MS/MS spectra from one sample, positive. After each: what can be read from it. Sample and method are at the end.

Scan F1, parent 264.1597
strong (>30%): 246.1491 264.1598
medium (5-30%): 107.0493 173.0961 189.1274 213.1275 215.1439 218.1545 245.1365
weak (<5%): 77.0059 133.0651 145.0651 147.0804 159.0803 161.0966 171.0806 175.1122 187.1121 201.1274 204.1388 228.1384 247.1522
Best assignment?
Peaks explained: 246.1491 C15H20NO2+, 218.1545 C14H20NO+, 189.1274 C13H17O+, 173.0961 C12H13O+, 159.0803 C11H11O+, 107.0493 C7H7O+. Ion C15H22NO3+, likely [M+H]+ of C15H21NO3; structure open. It comes off at 2.7 min.

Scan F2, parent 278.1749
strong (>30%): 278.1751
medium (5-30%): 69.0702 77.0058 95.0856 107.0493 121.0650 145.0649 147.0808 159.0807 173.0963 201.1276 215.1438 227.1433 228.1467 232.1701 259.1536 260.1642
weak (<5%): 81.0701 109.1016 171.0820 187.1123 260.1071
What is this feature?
Fragment formulas: 260.1642 C16H22NO2+, 232.1701 C15H22NO+, 215.1438 C15H19O+, 201.1276 C14H17O+, 159.0807 C11H11O+, 95.0856 C7H11+. The ion is C16H24NO3+. It comes off at 2.8 min.

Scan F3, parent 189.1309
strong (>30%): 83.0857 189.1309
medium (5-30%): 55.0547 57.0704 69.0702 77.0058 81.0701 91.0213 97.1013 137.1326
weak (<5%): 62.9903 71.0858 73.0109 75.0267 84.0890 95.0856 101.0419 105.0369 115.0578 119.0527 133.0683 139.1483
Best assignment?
Peaks explained: 91.0213 C3H7OS+, 83.0857 C6H11+, 77.0058 C2H5OS+, 69.0702 C5H9+, 57.0704 C4H9+, 55.0547 C4H7+. The ion is C10H21OS+. It comes off at 2.8 min.

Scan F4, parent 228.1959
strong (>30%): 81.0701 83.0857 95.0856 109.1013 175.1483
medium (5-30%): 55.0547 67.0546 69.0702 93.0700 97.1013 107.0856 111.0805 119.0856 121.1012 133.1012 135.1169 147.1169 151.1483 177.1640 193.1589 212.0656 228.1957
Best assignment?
Fragments: 175.1483 C13H19+, 109.1013 C8H13+, 95.0856 C7H11+, 83.0857 C6H11+, 81.0701 C6H9+, 67.0546 C5H7+. The ion is C13H26NO2+. Class: Fatty Acyls. It comes off at 3.3 min.

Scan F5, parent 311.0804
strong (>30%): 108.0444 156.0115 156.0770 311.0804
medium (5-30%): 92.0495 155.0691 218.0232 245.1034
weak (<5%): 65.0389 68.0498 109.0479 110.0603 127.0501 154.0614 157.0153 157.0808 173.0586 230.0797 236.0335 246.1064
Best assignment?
Main product ions: 156.0770 C6H10N3O2+, 156.0115 C6H6NO2S+, 108.0444 C6H6NO+, 92.0495 C6H6N+. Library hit: Sulfadimethoxine; C12H14N4O4S; [M+H]+; COc1cc(NS(=O)(=O)c2ccc(N)cc2)nc(OC)n1. The isomer Sulfadoxine (COc1ncnc(NS(=O)(=O)c2ccc(N)cc2)c1OC) fits about as well. Compound class: Benzene and substituted derivatives. It comes off at 2.6 min.

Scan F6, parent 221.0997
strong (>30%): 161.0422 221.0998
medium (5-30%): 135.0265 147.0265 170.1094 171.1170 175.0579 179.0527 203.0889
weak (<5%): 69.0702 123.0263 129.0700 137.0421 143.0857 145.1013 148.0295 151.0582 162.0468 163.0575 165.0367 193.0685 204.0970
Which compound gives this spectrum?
The ion is C13H17OS+. It comes off at 3.0 min.

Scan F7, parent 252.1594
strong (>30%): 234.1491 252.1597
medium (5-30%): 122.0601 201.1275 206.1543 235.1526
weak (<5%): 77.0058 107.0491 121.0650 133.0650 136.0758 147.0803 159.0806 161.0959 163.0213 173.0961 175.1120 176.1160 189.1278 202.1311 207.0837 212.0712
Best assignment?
Ion C14H22NO3+, likely [M+H]+ of C14H21NO3; structure open. It comes off at 2.7 min.

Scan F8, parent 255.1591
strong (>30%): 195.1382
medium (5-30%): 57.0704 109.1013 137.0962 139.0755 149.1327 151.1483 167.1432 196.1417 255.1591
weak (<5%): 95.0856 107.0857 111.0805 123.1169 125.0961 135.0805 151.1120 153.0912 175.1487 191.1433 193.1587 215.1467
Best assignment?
Fragment formulas: 195.1382 C12H19O2+, 151.1483 C11H19+, 109.1013 C8H13+. The ion is C14H23O4+. It comes off at 3.4 min.

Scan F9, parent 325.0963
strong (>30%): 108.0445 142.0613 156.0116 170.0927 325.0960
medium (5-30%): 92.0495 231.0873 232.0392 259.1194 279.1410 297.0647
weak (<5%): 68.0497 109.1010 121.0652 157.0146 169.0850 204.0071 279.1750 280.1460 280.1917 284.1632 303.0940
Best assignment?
Fragment formulas: 170.0927 C7H12N3O2+, 156.0116 C6H6NO2S+, 142.0613 C5H8N3O2+. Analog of sulfacytine (CCn1ccc(NS(=O)(=O)c2ccc(N)cc2)nc1=O); mass difference +30.0106, +CH2O. That gives C13H16N4O4S ([M+H]+). Treat the relationship as a lead only. It comes off at 2.9 min.

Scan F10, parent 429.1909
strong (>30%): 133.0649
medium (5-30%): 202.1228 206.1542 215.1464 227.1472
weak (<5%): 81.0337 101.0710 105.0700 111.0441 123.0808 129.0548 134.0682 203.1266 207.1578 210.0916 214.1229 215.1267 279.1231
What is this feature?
The ion is C24H29O7+. Another ion of the same compound would help confirm this. It comes off at 3.3 min.

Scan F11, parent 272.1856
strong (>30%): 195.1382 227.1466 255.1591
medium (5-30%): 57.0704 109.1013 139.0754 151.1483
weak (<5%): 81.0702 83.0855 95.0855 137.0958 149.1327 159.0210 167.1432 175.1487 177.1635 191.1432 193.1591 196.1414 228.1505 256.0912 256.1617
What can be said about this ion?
Main product ions: 255.1591 C14H23O4+, 195.1382 C12H19O2+. Ion C14H26NO4+, likely [M+NH4]+ of C14H22O4; structure open. It comes off at 3.4 min.
Candidates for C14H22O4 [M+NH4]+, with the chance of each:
- CCC1(C(C)C)OC(=O)C(=C(C)OC(C)=O)C1C (0.16)
- CC(C)(C)CC(C)(C)C1=CC(=O)OC1CC(=O)O (0.06)
- CCC1(CC)OC(=O)C(=C(C)OC(C)=O)C1(C)C (0.05)
- other (0.73)

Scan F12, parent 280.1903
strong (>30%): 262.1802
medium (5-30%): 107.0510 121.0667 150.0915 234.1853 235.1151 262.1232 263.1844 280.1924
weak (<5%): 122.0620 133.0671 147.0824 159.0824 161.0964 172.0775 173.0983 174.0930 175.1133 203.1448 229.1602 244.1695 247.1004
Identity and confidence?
Main product ions: 262.1802 C16H24NO2+, 150.0915 C9H12NO+. Ion C16H26NO3+, likely [M+H]+ of C16H25NO3; structure open. It comes off at 3.2 min.

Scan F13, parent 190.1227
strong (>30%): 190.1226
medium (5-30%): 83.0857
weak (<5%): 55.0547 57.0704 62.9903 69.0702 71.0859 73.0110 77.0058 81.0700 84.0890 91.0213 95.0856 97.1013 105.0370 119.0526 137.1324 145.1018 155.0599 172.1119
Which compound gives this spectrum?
The ion is C12H16NO+. It comes off at 2.8 min.

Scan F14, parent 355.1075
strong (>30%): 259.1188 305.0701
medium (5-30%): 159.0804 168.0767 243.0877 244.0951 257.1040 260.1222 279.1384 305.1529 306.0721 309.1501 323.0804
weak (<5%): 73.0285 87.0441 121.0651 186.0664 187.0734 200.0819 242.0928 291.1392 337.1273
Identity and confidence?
Peaks explained: 305.0701 C13H13N4O3S+, 259.1188 C13H15N4O2+. Ion C14H19N4O5S+, likely [M+H]+ of C14H18N4O5S; structure open. It comes off at 2.9 min.

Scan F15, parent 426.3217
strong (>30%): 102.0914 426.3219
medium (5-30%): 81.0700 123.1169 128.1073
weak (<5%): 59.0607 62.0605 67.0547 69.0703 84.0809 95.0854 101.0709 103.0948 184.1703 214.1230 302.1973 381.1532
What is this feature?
Assigned ions: 128.1073 C7H14NO+, 123.1169 C9H15+, 102.0914 C5H12NO+, 84.0809 C5H10N+, 81.0700 C6H9+. Ion formula probably C24H44NO5+. It comes off at 3.5 min.

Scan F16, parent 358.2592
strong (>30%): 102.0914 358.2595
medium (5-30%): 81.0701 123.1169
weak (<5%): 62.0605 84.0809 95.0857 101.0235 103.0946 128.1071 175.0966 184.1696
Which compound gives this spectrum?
Fragment formulas: 128.1071 C7H14NO+, 123.1169 C9H15+, 102.0914 C5H12NO+, 101.0235 C4H5O3+, 81.0701 C6H9+, 62.0605 C2H8NO+. Ion formula probably C19H36NO5+. It comes off at 2.6 min.

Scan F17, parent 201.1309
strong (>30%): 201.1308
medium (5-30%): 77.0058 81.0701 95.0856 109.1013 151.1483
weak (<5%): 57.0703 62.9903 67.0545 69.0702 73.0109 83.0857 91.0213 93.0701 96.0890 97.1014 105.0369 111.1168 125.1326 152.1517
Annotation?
Peaks explained: 151.1483 C11H19+, 95.0856 C7H11+, 81.0701 C6H9+, 77.0058 C2H5OS+. The ion is C11H21OS+. It comes off at 3.0 min.

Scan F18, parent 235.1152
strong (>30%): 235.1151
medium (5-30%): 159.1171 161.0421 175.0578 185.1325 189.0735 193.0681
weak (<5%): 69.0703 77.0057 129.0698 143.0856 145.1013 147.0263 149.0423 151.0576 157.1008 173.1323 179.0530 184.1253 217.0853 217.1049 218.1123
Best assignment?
Main product ions: 189.0735 C12H13S+, 185.1325 C14H17+, 175.0578 C11H11S+, 161.0421 C10H9S+. The ion is C14H19OS+. It comes off at 3.2 min.

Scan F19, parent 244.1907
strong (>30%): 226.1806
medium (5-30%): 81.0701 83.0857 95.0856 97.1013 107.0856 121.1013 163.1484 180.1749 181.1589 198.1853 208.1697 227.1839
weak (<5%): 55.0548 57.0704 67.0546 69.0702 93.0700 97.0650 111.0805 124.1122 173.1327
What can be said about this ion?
Assigned ions: 226.1806 C13H24NO2+, 180.1749 C12H22N+, 163.1484 C12H19+, 81.0701 C6H9+. Ion C13H26NO3+, likely [M+H]+ of C13H25NO3; structure open. Class: Fatty Acyls. It comes off at 3.0 min.
Candidates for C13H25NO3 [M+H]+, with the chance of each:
- 13-amino-13-oxotridecanoic acid, NC(=O)CCCCCCCCCCCC(=O)O (in silico) (0.21)
- other (0.79)

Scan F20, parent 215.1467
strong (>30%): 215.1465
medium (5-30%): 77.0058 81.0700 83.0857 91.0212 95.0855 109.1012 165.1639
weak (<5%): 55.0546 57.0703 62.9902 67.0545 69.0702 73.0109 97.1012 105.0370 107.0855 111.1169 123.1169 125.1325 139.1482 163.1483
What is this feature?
Peaks explained: 165.1639 C12H21+, 109.1012 C8H13+, 95.0855 C7H11+, 91.0212 C3H7OS+, 83.0857 C6H11+, 77.0058 C2H5OS+. Ion C12H23OS+, likely [M+H]+ of C12H22OS; structure open. It comes off at 3.3 min.

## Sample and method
Source given for the study: environmental samples
Instrument: Q Exactive
Preparation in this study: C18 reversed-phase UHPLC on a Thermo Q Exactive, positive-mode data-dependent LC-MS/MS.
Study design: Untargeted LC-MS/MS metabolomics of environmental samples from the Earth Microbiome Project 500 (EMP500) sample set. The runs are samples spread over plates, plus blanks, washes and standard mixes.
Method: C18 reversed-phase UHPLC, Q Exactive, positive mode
Study: EMP 500 Metabolomics
